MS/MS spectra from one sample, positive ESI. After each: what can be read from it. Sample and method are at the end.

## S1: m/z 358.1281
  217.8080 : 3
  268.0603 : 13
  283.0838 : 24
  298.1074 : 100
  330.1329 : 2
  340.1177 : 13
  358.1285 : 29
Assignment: Tentative composition C19H20NO6+. RT = 11.0 min.
Possible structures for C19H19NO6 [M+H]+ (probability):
- COc1cc2c(c(OC)c1OC)c(=O)c1ccccc1n2COC(C)=O, p=0.18
- none of these, p=0.82
Assigned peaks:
- m/z 268.0603 C15H10NO4+ loss of C4H10O2
- m/z 283.0838 C16H13NO4+•
- m/z 298.1074 C17H16NO4+ loss of C2H4O2
- m/z 340.1177 C19H18NO5+ loss of H2O
- m/z 358.1285 precursor

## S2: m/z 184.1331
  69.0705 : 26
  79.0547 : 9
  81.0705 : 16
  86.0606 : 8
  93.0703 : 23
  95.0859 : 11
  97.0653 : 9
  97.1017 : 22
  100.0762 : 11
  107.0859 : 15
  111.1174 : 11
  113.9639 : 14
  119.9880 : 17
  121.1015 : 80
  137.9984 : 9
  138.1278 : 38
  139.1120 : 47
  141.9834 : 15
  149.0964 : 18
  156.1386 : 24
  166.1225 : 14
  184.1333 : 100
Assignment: Composition C10H18NO2+; not identified further. RT = 8.9 min.
Assigned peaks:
- m/z 69.0705 C5H9+
- m/z 79.0547 C6H7+
- m/z 81.0705 C6H9+
- m/z 86.0606 C4H8NO+ loss of C6H10O
- m/z 93.0703 C7H9+ loss of C3H9NO2
- m/z 95.0859 C7H11+ loss of C3H7NO2
- m/z 97.0653 C6H9O+ loss of C4H9NO
- m/z 97.1017 C7H13+ loss of C3H5NO2
- m/z 100.0762 C5H10NO+ loss of C5H8O
- m/z 107.0859 C8H11+ loss of C2H7NO2
- m/z 111.1174 C8H15+ loss of C2H3NO2
- m/z 121.1015 C9H13+ loss of CH5NO2
- m/z 138.1278 C9H16N+ loss of CH2O2
- m/z 139.1120 C9H15O+ loss of CH3NO
- m/z 149.0964 C10H13O+ loss of H2O + NH3
- m/z 156.1386 C9H18NO+ loss of CO
- m/z 166.1225 C10H16NO+ loss of H2O
- m/z 184.1333 precursor

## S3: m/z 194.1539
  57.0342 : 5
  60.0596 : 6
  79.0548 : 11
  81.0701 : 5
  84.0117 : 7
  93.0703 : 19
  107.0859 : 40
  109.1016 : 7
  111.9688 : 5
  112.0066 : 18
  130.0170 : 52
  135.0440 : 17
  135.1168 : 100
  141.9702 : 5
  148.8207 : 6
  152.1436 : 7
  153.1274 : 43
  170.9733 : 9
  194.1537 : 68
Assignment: Composition C12H20NO+; not identified further. RT = 9.9 min.
Assigned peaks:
- m/z 57.0342 C3H5O+
- m/z 79.0548 C6H7+
- m/z 81.0701 C6H9+
- m/z 93.0703 C7H9+
- m/z 107.0859 C8H11+ loss of C4H9NO
- m/z 109.1016 C8H13+ loss of C4H7NO
- m/z 135.1168 C10H15+ loss of C2H5NO
- m/z 152.1436 C10H18N+ loss of C2H2O
- m/z 153.1274 C10H17O+ loss of C2H3N
- m/z 194.1537 precursor

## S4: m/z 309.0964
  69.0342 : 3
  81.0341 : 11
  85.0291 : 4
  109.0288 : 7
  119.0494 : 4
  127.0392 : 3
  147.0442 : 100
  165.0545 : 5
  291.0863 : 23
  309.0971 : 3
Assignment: Composition C15H17O7+; not identified further. Class: Cinnamic acids and derivatives. RT = 10.0 min.
Assigned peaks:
- m/z 81.0341 C5H5O+
- m/z 109.0288 C6H5O2+
- m/z 147.0442 C9H7O2+
- m/z 165.0545 C9H9O3+
- m/z 291.0863 C15H15O6+ loss of H2O
- m/z 309.0971 precursor

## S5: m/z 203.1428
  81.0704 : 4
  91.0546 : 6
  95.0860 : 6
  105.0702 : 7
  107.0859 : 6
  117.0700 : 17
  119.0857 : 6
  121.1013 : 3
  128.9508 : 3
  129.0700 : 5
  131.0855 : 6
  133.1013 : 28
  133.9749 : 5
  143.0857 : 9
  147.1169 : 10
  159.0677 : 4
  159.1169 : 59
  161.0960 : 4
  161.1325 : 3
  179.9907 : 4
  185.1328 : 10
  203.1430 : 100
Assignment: Composition C14H19O+; not identified further. RT = 11.4 min.
Assigned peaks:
- m/z 81.0704 C6H9+
- m/z 91.0546 C7H7+
- m/z 95.0860 C7H11+
- m/z 105.0702 C8H9+ loss of C6H10O
- m/z 107.0859 C8H11+ loss of C6H8O
- m/z 117.0700 C9H9+ loss of C5H10O
- m/z 119.0857 C9H11+ loss of C5H8O
- m/z 121.1013 C9H13+ loss of C5H6O
- m/z 129.0700 C10H9+ loss of C4H10O
- m/z 131.0855 C10H11+ loss of C4H8O
- m/z 133.1013 C10H13+ loss of C4H6O
- m/z 143.0857 C11H11+ loss of C3H8O
- m/z 147.1169 C11H15+ loss of C3H4O
- m/z 159.1169 C12H15+ loss of C2H4O
- m/z 161.0960 C11H13O+ loss of C3H6
- m/z 161.1325 C12H17+ loss of C2H2O
- m/z 185.1328 C14H17+ loss of H2O
- m/z 203.1430 precursor

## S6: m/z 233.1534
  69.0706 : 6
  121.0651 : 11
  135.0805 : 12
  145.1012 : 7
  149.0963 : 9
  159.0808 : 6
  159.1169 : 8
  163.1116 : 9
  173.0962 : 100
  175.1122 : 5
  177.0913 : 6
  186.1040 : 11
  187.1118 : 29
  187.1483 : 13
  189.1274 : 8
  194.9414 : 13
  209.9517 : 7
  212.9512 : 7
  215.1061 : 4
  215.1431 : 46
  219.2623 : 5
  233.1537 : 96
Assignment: Composition C15H21O2+; not identified further. RT = 9.8 min.
Assigned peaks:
- m/z 69.0706 C5H9+
- m/z 121.0651 C8H9O+
- m/z 135.0805 C9H11O+ loss of C6H10O
- m/z 145.1012 C11H13+ loss of C4H8O2
- m/z 149.0963 C10H13O+ loss of C5H8O
- m/z 159.0808 C11H11O+ loss of C4H10O
- m/z 159.1169 C12H15+ loss of C3H6O2
- m/z 163.1116 C11H15O+ loss of C4H6O
- m/z 173.0962 C12H13O+ loss of C3H8O
- m/z 175.1122 C12H15O+ loss of C3H6O
- m/z 177.0913 C11H13O2+ loss of C4H8
- m/z 186.1040 C13H14O+•
- m/z 187.1118 C13H15O+ loss of C2H6O
- m/z 187.1483 C14H19+ loss of CH2O2
- m/z 189.1274 C13H17O+ loss of C2H4O
- m/z 215.1431 C15H19O+ loss of H2O
- m/z 233.1537 precursor

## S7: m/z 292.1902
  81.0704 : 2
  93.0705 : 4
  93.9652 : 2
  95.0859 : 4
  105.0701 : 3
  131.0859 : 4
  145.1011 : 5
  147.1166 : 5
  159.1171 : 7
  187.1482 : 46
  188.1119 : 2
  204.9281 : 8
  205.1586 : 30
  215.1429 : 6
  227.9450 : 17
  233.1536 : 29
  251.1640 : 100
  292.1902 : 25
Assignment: Tentative composition C17H26NO3+. RT = 11.4 min.
Assigned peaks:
- m/z 131.0859 C10H11+
- m/z 145.1011 C11H13+
- m/z 147.1166 C11H15+
- m/z 159.1171 C12H15+
- m/z 187.1482 C14H19+
- m/z 205.1586 C14H21O+ loss of C3H5NO2
- m/z 215.1429 C15H19O+ loss of C2H7NO2
- m/z 233.1536 C15H21O2+ loss of C2H5NO
- m/z 251.1640 C15H23O3+ loss of C2H3N
- m/z 292.1902 precursor

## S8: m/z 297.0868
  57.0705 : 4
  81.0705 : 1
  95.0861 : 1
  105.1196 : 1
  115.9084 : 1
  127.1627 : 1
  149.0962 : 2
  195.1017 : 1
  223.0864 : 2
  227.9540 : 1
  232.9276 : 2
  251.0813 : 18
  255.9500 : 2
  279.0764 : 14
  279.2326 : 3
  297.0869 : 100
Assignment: Likely formula C16H12N2O4 ([M+H]+, ion C16H13N2O4+). RT = 12.2 min.
Assigned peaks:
- m/z 223.0864 C14H11N2O+ loss of C2H2O3
- m/z 251.0813 C15H11N2O2+ loss of CH2O2
- m/z 279.0764 C16H11N2O3+ loss of H2O
- m/z 297.0869 precursor

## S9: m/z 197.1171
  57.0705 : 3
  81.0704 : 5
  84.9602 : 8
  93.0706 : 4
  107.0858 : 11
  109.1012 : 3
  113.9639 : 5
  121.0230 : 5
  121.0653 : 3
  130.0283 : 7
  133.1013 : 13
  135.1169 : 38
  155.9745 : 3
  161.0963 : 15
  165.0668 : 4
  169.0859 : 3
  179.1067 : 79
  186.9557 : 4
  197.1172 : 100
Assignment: C11H16O3, [M+H]+: Loliolide or an isomer (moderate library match). CC1(C)CC(O)CC2(C)OC(=O)C=C12. Class: Organoheterocyclic compounds / Benzofurans. RT = 9.0 min.
Assigned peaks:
- m/z 81.0704 C6H9+
- m/z 93.0706 C7H9+
- m/z 107.0858 C8H11+ loss of C3H6O3
- m/z 109.1012 C8H13+ loss of C3H4O3
- m/z 121.0653 C8H9O+ loss of C3H8O2
- m/z 133.1013 C10H13+ loss of CH2O2 + H2O
- m/z 135.1169 C10H15+ loss of CH2O3
- m/z 161.0963 C11H13O+ loss of 2 H2O
- m/z 179.1067 C11H15O2+ loss of H2O
- m/z 197.1172 precursor

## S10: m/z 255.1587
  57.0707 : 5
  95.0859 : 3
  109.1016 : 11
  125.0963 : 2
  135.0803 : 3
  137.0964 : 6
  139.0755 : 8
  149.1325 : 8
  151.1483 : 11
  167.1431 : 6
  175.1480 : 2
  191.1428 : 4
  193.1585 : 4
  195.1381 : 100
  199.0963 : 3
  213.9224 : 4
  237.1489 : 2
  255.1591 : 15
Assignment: Composition C14H23O4+; not identified further. RT = 11.8 min.
Assigned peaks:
- m/z 57.0707 C4H9+
- m/z 109.1016 C8H13+
- m/z 137.0964 C9H13O+
- m/z 139.0755 C8H11O2+
- m/z 149.1325 C11H17+
- m/z 151.1483 C11H19+
- m/z 167.1431 C11H19O+ loss of C3H4O3
- m/z 195.1381 C12H19O2+ loss of C2H4O2
- m/z 255.1591 precursor

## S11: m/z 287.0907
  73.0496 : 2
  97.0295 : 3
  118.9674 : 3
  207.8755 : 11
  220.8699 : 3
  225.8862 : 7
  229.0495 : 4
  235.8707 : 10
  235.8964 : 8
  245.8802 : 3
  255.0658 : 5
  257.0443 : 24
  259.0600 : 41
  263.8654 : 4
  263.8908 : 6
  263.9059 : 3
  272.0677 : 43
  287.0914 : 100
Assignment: Composition C16H15O5+; not identified further. RT = 11.6 min.
Assigned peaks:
- m/z 97.0295 C5H5O2+
- m/z 229.0495 C13H9O4+ loss of C3H6O
- m/z 255.0658 C15H11O4+ loss of CH4O
- m/z 257.0443 C14H9O5+ loss of C2H6
- m/z 259.0600 C14H11O5+ loss of C2H4
- m/z 272.0677 C15H12O5+•
- m/z 287.0914 precursor

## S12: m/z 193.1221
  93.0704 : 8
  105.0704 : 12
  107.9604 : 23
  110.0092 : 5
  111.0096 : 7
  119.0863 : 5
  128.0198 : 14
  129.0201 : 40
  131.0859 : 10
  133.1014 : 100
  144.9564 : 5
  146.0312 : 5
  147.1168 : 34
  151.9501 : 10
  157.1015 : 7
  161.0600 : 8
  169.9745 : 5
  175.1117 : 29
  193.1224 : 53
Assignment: Composition C12H17O2+; not identified further. RT = 8.9 min.
Assigned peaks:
- m/z 93.0704 C7H9+
- m/z 105.0704 C8H9+ loss of C4H8O2
- m/z 119.0863 C9H11+ loss of C3H6O2
- m/z 131.0859 C10H11+ loss of C2H6O2
- m/z 133.1014 C10H13+ loss of C2H4O2
- m/z 147.1168 C11H15+ loss of CH2O2
- m/z 157.1015 C12H13+ loss of 2 H2O
- m/z 175.1117 C12H15O+ loss of H2O
- m/z 193.1224 precursor

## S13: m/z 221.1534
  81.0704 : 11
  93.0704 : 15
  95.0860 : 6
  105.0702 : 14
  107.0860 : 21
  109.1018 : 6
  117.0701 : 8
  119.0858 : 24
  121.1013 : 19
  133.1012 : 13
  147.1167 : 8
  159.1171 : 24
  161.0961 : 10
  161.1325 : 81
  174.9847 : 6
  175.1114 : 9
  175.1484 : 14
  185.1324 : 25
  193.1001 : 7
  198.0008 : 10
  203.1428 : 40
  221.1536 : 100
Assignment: Likely formula C14H20O2 ([M+H]+, ion C14H21O2+). RT = 11.4 min.
Assigned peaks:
- m/z 81.0704 C6H9+
- m/z 93.0704 C7H9+
- m/z 95.0860 C7H11+
- m/z 105.0702 C8H9+
- m/z 107.0860 C8H11+
- m/z 109.1018 C8H13+
- m/z 117.0701 C9H9+
- m/z 119.0858 C9H11+
- m/z 121.1013 C9H13+
- m/z 133.1012 C10H13+ loss of C4H8O2
- m/z 147.1167 C11H15+ loss of C3H6O2
- m/z 159.1171 C12H15+ loss of C2H6O2
- m/z 161.0961 C11H13O+ loss of C3H8O
- m/z 161.1325 C12H17+ loss of C2H4O2
- m/z 175.1114 C12H15O+ loss of C2H6O
- m/z 175.1484 C13H19+ loss of CH2O2
- m/z 185.1324 C14H17+ loss of 2 H2O
- m/z 203.1428 C14H19O+ loss of H2O
- m/z 221.1536 precursor

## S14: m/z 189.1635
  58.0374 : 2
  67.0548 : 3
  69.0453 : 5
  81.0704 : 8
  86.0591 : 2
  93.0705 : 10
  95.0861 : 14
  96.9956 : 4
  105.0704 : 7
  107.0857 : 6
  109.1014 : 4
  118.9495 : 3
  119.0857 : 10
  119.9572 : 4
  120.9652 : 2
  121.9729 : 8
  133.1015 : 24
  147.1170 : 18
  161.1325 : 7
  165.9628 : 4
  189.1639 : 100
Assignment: Composition C14H21+; not identified further. RT = 11.8 min.
Assigned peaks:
- m/z 67.0548 C5H7+
- m/z 81.0704 C6H9+
- m/z 93.0705 C7H9+ loss of C7H12
- m/z 95.0861 C7H11+ loss of C7H10
- m/z 105.0704 C8H9+ loss of C6H12
- m/z 107.0857 C8H11+ loss of C6H10
- m/z 109.1014 C8H13+ loss of C6H8
- m/z 119.0857 C9H11+ loss of C5H10
- m/z 133.1015 C10H13+ loss of C4H8
- m/z 147.1170 C11H15+ loss of C3H6
- m/z 161.1325 C12H17+ loss of C2H4
- m/z 189.1639 precursor

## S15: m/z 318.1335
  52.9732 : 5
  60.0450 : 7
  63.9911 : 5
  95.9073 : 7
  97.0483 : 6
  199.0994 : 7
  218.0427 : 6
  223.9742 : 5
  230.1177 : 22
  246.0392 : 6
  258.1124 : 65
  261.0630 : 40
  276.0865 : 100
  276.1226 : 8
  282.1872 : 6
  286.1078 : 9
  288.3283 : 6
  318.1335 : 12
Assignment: Tentative composition C17H20NO5+. RT = 10.8 min.
Assigned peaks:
- m/z 60.0450 C2H6NO+
- m/z 230.1177 C14H16NO2+ loss of C3H4O3
- m/z 258.1124 C15H16NO3+ loss of C2H4O2
- m/z 261.0630 C13H11NO5+•
- m/z 276.0865 C14H14NO5+ loss of C3H6
- m/z 286.1078 C16H16NO4+ loss of CH4O
- m/z 318.1335 precursor

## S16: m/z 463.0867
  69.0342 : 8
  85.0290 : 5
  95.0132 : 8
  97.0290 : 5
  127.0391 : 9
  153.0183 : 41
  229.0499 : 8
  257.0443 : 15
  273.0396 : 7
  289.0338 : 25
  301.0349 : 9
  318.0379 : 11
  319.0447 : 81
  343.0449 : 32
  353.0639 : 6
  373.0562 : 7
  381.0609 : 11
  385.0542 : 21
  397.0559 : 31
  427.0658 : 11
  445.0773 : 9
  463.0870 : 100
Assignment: Composition C21H19O12+; not identified further. RT = 9.2 min.
Assigned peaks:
- m/z 69.0342 C4H5O+
- m/z 85.0290 C4H5O2+
- m/z 95.0132 C5H3O2+
- m/z 97.0290 C5H5O2+
- m/z 127.0391 C6H7O3+
- m/z 153.0183 C7H5O4+
- m/z 229.0499 C13H9O4+
- m/z 257.0443 C14H9O5+
- m/z 273.0396 C14H9O6+
- m/z 301.0349 C15H9O7+
- m/z 318.0379 C15H10O8+•
- m/z 319.0447 C15H11O8+
- m/z 343.0449 C17H11O8+
- m/z 373.0562 C18H13O9+ loss of C3H6O3
- m/z 381.0609 C20H13O8+ loss of CH6O4
- m/z 397.0559 C20H13O9+ loss of CH6O3
- m/z 427.0658 C21H15O10+ loss of 2 H2O
- m/z 445.0773 C21H17O11+ loss of H2O
- m/z 463.0870 precursor

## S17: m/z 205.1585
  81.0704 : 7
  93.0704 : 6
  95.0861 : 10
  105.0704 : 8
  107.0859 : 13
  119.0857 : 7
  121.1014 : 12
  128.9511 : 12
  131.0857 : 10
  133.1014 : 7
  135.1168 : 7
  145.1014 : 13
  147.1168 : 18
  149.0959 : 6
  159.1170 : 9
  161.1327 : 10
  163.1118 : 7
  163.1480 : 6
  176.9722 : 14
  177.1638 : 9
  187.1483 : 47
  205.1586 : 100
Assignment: Composition C14H21O+; not identified further. RT = 11.4 min.
Assigned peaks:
- m/z 81.0704 C6H9+
- m/z 93.0704 C7H9+
- m/z 95.0861 C7H11+
- m/z 105.0704 C8H9+
- m/z 107.0859 C8H11+ loss of C6H10O
- m/z 119.0857 C9H11+ loss of C5H10O
- m/z 121.1014 C9H13+ loss of C5H8O
- m/z 131.0857 C10H11+ loss of C4H10O
- m/z 133.1014 C10H13+ loss of C4H8O
- m/z 135.1168 C10H15+ loss of C4H6O
- m/z 145.1014 C11H13+ loss of C3H8O
- m/z 147.1168 C11H15+ loss of C3H6O
- m/z 149.0959 C10H13O+ loss of C4H8
- m/z 159.1170 C12H15+ loss of C2H6O
- m/z 161.1327 C12H17+ loss of C2H4O
- m/z 163.1118 C11H15O+ loss of C3H6
- m/z 163.1480 C12H19+ loss of C2H2O
- m/z 177.1638 C13H21+ loss of CO
- m/z 187.1483 C14H19+ loss of H2O
- m/z 205.1586 precursor

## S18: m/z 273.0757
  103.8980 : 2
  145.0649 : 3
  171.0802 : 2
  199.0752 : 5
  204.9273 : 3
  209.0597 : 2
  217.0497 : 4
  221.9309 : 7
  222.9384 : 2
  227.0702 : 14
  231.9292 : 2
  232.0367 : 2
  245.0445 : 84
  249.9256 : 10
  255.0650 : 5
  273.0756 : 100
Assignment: Likely formula C15H12O5 ([M+H]+, ion C15H13O5+). RT = 9.3 min.
Assigned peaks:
- m/z 199.0752 C13H11O2+ loss of C2H2O3
- m/z 217.0497 C12H9O4+ loss of C3H4O
- m/z 227.0702 C14H11O3+ loss of CH2O2
- m/z 245.0445 C13H9O5+ loss of C2H4
- m/z 255.0650 C15H11O4+ loss of H2O
- m/z 273.0756 precursor

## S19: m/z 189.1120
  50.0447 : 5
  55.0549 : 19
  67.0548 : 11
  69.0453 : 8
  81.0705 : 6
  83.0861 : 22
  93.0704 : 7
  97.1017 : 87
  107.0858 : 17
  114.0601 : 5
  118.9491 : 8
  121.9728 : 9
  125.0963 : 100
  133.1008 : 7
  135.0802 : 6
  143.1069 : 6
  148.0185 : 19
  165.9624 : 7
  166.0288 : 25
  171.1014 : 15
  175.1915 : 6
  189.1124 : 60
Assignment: Likely formula C9H16O4 ([M+H]+, ion C9H17O4+). Class: Fatty Acyls. RT = 9.1 min.
Possible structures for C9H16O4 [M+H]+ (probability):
- Azelaic acid, O=C(O)CCCCCCCC(=O)O, p=0.49
- 3-ethylheptanedioic acid, CCC(CCCC(=O)O)CC(=O)O, p=0.03
- 3,4-dimethylheptanedioic acid, CC(CCC(=O)O)C(C)CC(=O)O, p=0.03
- none of these, p=0.45
Assigned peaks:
- m/z 55.0549 C4H7+
- m/z 67.0548 C5H7+
- m/z 81.0705 C6H9+
- m/z 83.0861 C6H11+
- m/z 93.0704 C7H9+ loss of C2H8O4
- m/z 97.1017 C7H13+ loss of C2H4O4
- m/z 107.0858 C8H11+ loss of CH6O4
- m/z 125.0963 C8H13O+ loss of CH2O2 + H2O
- m/z 135.0802 C9H11O+ loss of 3 H2O
- m/z 143.1069 C8H15O2+ loss of CH2O2
- m/z 171.1014 C9H15O3+ loss of H2O
- m/z 189.1124 precursor

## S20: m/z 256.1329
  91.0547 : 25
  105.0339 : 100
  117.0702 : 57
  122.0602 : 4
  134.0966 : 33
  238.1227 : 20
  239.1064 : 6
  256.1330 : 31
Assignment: Putatively N-Benzoyl-L-phenylalaninol (C16H17NO2, [M+H]+): N(C(=O)c1ccccc1)C(CO)Cc1ccccc1. (Benzene and substituted derivatives). RT = 10.5 min.
Assigned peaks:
- m/z 91.0547 C7H7+ benzyl/tropylium
- m/z 105.0339 C7H5O+ benzoyl
- m/z 117.0702 C9H9+
- m/z 122.0602 C7H8NO+
- m/z 134.0966 C9H12N+
- m/z 238.1227 C16H16NO+ loss of H2O
- m/z 239.1064 C16H15O2+ loss of NH3
- m/z 256.1330 precursor

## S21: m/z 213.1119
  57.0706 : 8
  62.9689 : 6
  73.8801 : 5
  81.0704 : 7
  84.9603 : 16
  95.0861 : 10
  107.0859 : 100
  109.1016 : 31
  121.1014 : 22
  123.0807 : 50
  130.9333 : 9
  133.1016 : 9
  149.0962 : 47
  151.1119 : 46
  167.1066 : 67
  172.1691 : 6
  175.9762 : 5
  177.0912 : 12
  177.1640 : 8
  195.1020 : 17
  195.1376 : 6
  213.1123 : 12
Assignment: Likely formula C11H16O4 ([M+H]+, ion C11H17O4+). RT = 10.2 min.
Assigned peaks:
- m/z 57.0706 C4H9+
- m/z 81.0704 C6H9+
- m/z 95.0861 C7H11+
- m/z 107.0859 C8H11+
- m/z 109.1016 C8H13+
- m/z 121.1014 C9H13+ loss of C2H4O4
- m/z 123.0807 C8H11O+ loss of C3H6O3
- m/z 133.1016 C10H13+ loss of CH4O4
- m/z 149.0962 C10H13O+ loss of CH2O2 + H2O
- m/z 151.1119 C10H15O+ loss of CH2O3
- m/z 167.1066 C10H15O2+ loss of CH2O2
- m/z 177.0912 C11H13O2+ loss of 2 H2O
- m/z 195.1020 C11H15O3+ loss of H2O
- m/z 213.1123 precursor

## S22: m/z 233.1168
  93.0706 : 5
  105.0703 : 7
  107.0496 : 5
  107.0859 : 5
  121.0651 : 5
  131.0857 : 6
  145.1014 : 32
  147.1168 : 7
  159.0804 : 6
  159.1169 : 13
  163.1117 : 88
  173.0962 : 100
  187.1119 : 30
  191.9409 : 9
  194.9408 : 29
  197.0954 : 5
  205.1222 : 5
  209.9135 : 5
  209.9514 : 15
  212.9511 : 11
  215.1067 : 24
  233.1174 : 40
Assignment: Composition C14H17O3+; not identified further. RT = 9.0 min.
Assigned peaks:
- m/z 93.0706 C7H9+
- m/z 105.0703 C8H9+
- m/z 107.0496 C7H7O+
- m/z 107.0859 C8H11+
- m/z 121.0651 C8H9O+
- m/z 131.0857 C10H11+
- m/z 145.1014 C11H13+ loss of C3H4O3
- m/z 147.1168 C11H15+ loss of C3H2O3
- m/z 159.0804 C11H11O+ loss of C3H6O2
- m/z 159.1169 C12H15+ loss of C2H2O3
- m/z 163.1117 C11H15O+ loss of C3H2O2
- m/z 173.0962 C12H13O+ loss of C2H4O2
- m/z 187.1119 C13H15O+ loss of CH2O2
- m/z 205.1222 C13H17O2+ loss of CO
- m/z 215.1067 C14H15O2+ loss of H2O
- m/z 233.1174 precursor

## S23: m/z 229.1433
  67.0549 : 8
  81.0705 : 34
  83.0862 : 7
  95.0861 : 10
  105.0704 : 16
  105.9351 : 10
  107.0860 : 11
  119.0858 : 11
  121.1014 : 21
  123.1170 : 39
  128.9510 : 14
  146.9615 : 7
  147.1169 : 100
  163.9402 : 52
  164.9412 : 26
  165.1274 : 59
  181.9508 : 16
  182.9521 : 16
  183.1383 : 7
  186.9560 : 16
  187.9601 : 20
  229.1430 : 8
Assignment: Likely formula C12H20O4 ([M+H]+, ion C12H21O4+). RT = 11.1 min.
Assigned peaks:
- m/z 67.0549 C5H7+
- m/z 81.0705 C6H9+
- m/z 83.0862 C6H11+
- m/z 95.0861 C7H11+
- m/z 105.0704 C8H9+
- m/z 107.0860 C8H11+
- m/z 119.0858 C9H11+
- m/z 121.1014 C9H13+
- m/z 123.1170 C9H15+
- m/z 147.1169 C11H15+ loss of CH6O4
- m/z 165.1274 C11H17O+ loss of CH2O2 + H2O
- m/z 183.1383 C11H19O2+ loss of CH2O2
- m/z 229.1430 precursor

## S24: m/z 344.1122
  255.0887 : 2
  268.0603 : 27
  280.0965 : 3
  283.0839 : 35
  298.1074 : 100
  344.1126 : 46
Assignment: Likely formula C18H17NO6 ([M+H]+, ion C18H18NO6+). RT = 11.1 min.
Assigned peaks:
- m/z 268.0603 C15H10NO4+ loss of C3H8O2
- m/z 283.0839 C16H13NO4+•
- m/z 298.1074 C17H16NO4+ loss of CH2O2
- m/z 344.1126 precursor

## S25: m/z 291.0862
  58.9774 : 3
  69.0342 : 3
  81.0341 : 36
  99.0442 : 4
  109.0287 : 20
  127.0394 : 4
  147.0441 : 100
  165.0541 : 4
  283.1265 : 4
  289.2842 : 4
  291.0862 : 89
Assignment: Composition C15H15O6+; not identified further. Class: Cinnamic acids and derivatives. RT = 10.1 min.
Assigned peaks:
- m/z 81.0341 C5H5O+
- m/z 109.0287 C6H5O2+
- m/z 147.0441 C9H7O2+
- m/z 291.0862 precursor

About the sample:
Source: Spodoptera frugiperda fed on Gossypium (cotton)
Instrument: Q Exactive
Preparation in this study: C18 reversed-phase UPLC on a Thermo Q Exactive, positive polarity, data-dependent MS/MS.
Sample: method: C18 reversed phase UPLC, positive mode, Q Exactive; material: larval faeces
Data set: Massive Cotton pos gutcontent faeces
